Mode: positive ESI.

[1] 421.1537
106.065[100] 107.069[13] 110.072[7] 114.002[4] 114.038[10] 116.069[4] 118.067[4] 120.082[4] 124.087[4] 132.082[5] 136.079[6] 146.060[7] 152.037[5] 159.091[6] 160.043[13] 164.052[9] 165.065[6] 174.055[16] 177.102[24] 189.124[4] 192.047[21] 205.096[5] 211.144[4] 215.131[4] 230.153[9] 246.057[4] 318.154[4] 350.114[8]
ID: Peaks explained: 192.047 C10H10NOS+, 177.102 C10H13N2O+, 106.065 C7H8N+. Ion C19H25N4O5S+, likely [M+H]+ of C19H24N4O5S; structure open. Likely class: Peptidomimetics. Estimated probability 0.90. RT = 2.0 min.
Chance of each structure for C19H24N4O5S [M+H]+: CC(N)C(=O)NC(C(=O)NC1C(=O)N2C1SC(C)(C)C2C(=O)O)c1ccccc1 0.55 | CNCC(=O)NC(C(=O)NC1C(=O)N2C1SC(C)(C)C2C(=O)O)c1ccccc1 (in silico) 0.08 | not listed 0.37

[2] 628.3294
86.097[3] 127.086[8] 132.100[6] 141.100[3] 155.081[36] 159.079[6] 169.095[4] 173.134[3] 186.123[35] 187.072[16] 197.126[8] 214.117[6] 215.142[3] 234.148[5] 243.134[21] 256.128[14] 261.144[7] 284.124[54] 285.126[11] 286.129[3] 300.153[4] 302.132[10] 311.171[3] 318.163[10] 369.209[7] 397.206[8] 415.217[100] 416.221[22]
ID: Peaks explained: 415.217 C18H31N4O7+, 256.128 C11H18N3O4+, 186.123 C8H16N3O2+, 155.081 C7H11N2O2+. Ion C27H46N7O10+, likely [M+H]+ of C27H45N7O10; structure open. Estimated probability 0.97. RT = 1.9 min.
Chance of each structure for C27H45N7O10 [M+H]+: CCC(C)C(NC(=O)C(CCC(=O)O)NC(=O)CNC(=O)C1CCCN1C(=O)C(NC(=O)C(N)CC(N)=O)C(C)C)C(=O)O (in silico) 0.08 | CC(C)CC(NC(=O)C(CCC(=O)O)NC(=O)CNC(=O)C1CCCN1C(=O)C(NC(=O)C(N)CC(N)=O)C(C)C)C(=O)O (in silico) 0.03 | not listed 0.89

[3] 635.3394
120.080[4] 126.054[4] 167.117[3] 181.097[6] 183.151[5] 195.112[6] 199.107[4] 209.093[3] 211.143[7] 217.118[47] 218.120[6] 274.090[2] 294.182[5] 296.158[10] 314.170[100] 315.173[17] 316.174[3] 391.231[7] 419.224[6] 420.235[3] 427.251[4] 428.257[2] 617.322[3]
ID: Fragment formulas: 314.170 C14H24N3O5+, 217.118 C9H17N2O4+, 211.143 C11H19N2O2+. Ion C30H47N6O9+, likely [M+H]+ of C30H46N6O9; structure open. Likely class: Polypeptides. Estimated probability 0.92. RT = 1.9 min.
Chance of each structure for C30H46N6O9 [M+H]+: CC(C)CC(NC(=O)C1CCCN1C(=O)C1CCC(=O)N1)C(=O)N1CCCC1C(=O)N1CCCC1C(=O)NC(C(=O)O)C(C)O (in silico) 0.13 | CCC(C)C(NC(=O)C1CCCN1C(=O)C1CCC(=O)N1)C(=O)N1CCCC1C(=O)N1CCCC1C(=O)NC(C(=O)O)C(C)O (in silico) 0.03 | not listed 0.84

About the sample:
Species: Mus musculus
Acquired on: impact
Sample: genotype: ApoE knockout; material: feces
Dataset: ApoE-Knockout Mice Hypoxia Antibiotics
Keywords: Fecal, Mouse, Hypoxia
MassIVE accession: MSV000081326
